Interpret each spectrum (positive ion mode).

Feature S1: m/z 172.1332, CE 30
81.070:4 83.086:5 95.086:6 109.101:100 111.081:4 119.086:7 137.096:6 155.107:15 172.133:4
Fragments: 155.107 C9H15O2+, 137.096 C9H13O+, 119.086 C9H11+, 109.101 C8H13+. C9H18NO2+; most likely C9H14O2 as [M+NH4]+. No structure assigned. (p = 0.83). Eluted at 0.4 min.

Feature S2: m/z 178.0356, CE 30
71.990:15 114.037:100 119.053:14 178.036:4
Assigned ions: 119.053 C5H11OS+, 114.037 C5H8NS+, 71.990 C2H2NS+. Composition C6H12NOS2+; not identified further. (p = 1.00). Eluted at 0.5 min.

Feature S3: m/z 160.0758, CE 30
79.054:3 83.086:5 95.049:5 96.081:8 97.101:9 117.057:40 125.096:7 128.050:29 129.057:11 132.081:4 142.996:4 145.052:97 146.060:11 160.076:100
Composition C10H10NO+; not identified further. (p = 0.99). Eluted at 0.5 min.

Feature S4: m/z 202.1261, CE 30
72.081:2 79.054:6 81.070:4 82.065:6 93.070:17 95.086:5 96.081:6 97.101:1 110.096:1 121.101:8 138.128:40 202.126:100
Fragments: 138.128 C9H16N+, 93.070 C7H9+. C10H19NOS, seen as [M+H]+. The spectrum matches 9-methanesulfinylnonanenitrile, CS(=O)CCCCCCCCC#N (MSI level 2). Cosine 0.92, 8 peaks. Eluted at 0.5 min.

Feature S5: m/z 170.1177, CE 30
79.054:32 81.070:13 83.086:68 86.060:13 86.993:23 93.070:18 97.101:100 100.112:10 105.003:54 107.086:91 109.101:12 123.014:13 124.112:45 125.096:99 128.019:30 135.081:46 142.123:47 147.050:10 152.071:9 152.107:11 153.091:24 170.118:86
Assigned ions: 125.096 C8H13O+, 97.101 C7H13+. Composition C9H16NO2+; not identified further. (p = 1.00). Eluted at 0.5 min.
Chance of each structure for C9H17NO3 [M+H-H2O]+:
0.10 9-amino-9-oxononanoic acid, NC(=O)CCCCCCCC(=O)O
0.90 something else

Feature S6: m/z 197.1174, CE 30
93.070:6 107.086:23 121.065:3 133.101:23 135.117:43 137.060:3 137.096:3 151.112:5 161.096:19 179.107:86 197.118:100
Fragments: 179.107 C11H15O2+, 135.117 C10H15+. Putatively Loliolide (C11H16O3, [M+H]+): CC1(C)CC(O)CC2(C)OC(=O)C=C12. Eluted at 0.5 min.

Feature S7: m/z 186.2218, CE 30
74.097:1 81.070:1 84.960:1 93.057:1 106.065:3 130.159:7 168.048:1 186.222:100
Assigned ions: 130.159 C8H20N+, 74.097 C4H12N+. Composition C12H28N+; not identified further. Likely class: Organonitrogen compounds. (p = 1.00). Eluted at 0.5 min.

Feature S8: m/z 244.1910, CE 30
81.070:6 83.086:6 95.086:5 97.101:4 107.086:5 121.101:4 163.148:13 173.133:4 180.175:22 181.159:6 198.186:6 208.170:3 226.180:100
Fragment formulas: 226.180 C13H24NO2+, 180.175 C12H22N+, 163.148 C12H19+. C13H26NO3+; most likely C13H25NO3 as [M+H]+. No structure assigned. (p = 0.99). Eluted at 0.5 min.
Chance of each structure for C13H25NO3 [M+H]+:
0.21 13-amino-13-oxotridecanoic acid, NC(=O)CCCCCCCCCCCC(=O)O (in silico)
0.79 something else

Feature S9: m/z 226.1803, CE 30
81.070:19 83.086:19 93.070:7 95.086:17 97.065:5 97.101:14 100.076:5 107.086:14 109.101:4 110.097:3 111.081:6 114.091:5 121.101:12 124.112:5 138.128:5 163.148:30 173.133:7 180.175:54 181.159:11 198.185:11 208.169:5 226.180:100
Level 3: related to the [M+H-H2O]+ ion of Brassylic acid, O=C(O)CCCCCCCCCCCC(=O)O, with +HN -O (-0.9840 Da). Ion formula C13H24NO2+. The scaffold is a hypothesis. Possibly an in-source product of S8. Eluted at 0.5 min.

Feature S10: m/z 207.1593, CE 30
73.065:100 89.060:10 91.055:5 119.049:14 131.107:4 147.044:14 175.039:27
Main product ions: 131.107 C7H15O2+, 91.055 C7H7+, 89.060 C4H9O2+, 73.065 C4H9O+. C10H23O4+; most likely C10H22O4 as [M+H]+. No structure assigned. Likely class: Organooxygen compounds. (p = 0.98). Eluted at 0.5 min.

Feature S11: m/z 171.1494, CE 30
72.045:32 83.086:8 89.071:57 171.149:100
Fragments: 89.071 C3H9N2O+, 83.086 C6H11+, 72.045 C3H6NO+. C9H19N2O+; most likely C9H18N2O as [M+H]+. No structure assigned. (p = 0.90). Eluted at 0.5 min.
Chance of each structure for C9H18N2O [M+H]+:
0.28 3-Cyclohexyl-1,1-dimethylurea, CN(C)C(=O)NC1CCCCC1
0.72 something else

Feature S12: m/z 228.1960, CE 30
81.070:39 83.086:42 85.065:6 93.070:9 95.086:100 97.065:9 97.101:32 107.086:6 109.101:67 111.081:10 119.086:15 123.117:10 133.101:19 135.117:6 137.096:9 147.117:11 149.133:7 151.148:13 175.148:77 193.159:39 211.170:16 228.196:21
Assigned ions: 193.159 C13H21O+, 175.148 C13H19+, 109.101 C8H13+, 95.086 C7H11+, 83.086 C6H11+, 81.070 C6H9+. Composition C13H26NO2+; not identified further. (p = 1.00). Eluted at 0.5 min.

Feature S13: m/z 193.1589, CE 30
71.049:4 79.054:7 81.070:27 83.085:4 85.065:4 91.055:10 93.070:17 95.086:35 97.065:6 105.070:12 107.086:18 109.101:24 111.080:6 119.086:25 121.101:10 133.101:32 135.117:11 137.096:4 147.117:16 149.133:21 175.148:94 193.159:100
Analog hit: 12-Hydroxy lauric acid | O=C(O)CCCCCCCCCCCO | [M+H-2H2O]+ | delta +12.0000 | +C. Ion formula C13H21O+. The formula is firmer than the structure. Co-elutes with S12, which gives this ion as a fragment: possibly formed in the source. Eluted at 0.6 min.

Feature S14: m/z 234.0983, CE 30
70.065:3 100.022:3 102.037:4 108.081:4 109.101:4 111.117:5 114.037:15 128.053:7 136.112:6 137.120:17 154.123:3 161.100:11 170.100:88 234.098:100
Main product ions: 170.100 C9H16NS+, 161.100 C8H17OS+, 128.053 C6H10NS+, 114.037 C5H8NS+. C10H19NOS2, [M+H]+: 1-isothiocyanato-8-methanesulfinyloctane or an isomer (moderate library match). CS(=O)CCCCCCCCN=C=S. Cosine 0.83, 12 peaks. Eluted at 0.6 min.

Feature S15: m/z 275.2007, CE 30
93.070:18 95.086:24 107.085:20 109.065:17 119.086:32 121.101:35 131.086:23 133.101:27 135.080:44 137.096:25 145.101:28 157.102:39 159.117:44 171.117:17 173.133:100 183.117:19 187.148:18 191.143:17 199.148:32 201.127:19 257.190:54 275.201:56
Main product ions: 257.190 C18H25O+, 173.133 C13H17+, 159.117 C12H15+, 157.102 C12H13+, 135.080 C9H11O+, 121.101 C9H13+. Composition C18H27O2+; not identified further. (p = 1.00). Eluted at 0.6 min.

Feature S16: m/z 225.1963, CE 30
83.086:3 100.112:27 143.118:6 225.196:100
Fragment formulas: 143.118 C7H15N2O+, 100.112 C6H14N+, 83.086 C6H11+. [M+H]+ of C13H24N2O: Dicyclohexylurea, O=C(NC1CCCCC1)NC1CCCCC1. Likely class: Organic carbonic acids and derivatives. (p = 0.98). Eluted at 0.7 min.
Chance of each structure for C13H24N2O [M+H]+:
0.98 Dicyclohexylurea, O=C(NC1CCCCC1)NC1CCCCC1
0.02 something else

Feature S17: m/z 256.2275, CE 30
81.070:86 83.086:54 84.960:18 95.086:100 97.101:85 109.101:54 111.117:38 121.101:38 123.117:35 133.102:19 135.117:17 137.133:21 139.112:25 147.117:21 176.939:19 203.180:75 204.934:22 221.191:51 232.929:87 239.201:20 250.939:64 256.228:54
Main product ions: 95.086 C7H11+, 81.070 C6H9+. C15H30NO2+; most likely C15H26O2 as [M+NH4]+. No structure assigned. (p = 0.91). Eluted at 0.7 min.

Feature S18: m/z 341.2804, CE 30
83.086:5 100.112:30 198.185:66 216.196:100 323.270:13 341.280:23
Main product ions: 216.196 C12H26NO2+, 198.185 C12H24NO+, 100.112 C6H14N+. Neutral formula C19H36N2O3 ([M+H]+); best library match CUDA (internal standard), SMILES O=C(O)CCCCCCCCCCCN=C(O)NC1CCCCC1. The spectrum does not place double bonds or branches. Eluted at 0.7 min.

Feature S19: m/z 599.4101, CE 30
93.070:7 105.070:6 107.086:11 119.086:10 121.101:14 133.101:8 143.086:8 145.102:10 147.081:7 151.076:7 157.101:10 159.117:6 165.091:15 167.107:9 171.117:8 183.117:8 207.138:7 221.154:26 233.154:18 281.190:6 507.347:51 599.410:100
Peaks explained: 507.347 C33H47O4+, 233.154 C15H21O2+, 221.154 C14H21O2+, 165.091 C10H13O2+. Tentative composition C40H55O4+. (p = 0.79). Eluted at 0.8 min.

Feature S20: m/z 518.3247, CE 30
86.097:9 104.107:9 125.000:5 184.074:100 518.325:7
Fragments: 184.074 C5H15NO4P+, 125.000 C2H6O4P+, 104.107 C5H14NO+, 86.097 C5H12N+. Fragments are those of a lysophosphatidylcholine. Mass fits LPC 18:3, C26H48NO7P, as [M+H]+. Eluted at 0.8 min.

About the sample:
Organism or sample type: Arabidopsis thaliana
Instrument: Thermo Q Exactive HF hybrid Orbitrap
Run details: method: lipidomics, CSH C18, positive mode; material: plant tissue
Study: Arabidopsis Nit1 knockout metabolomics
Repository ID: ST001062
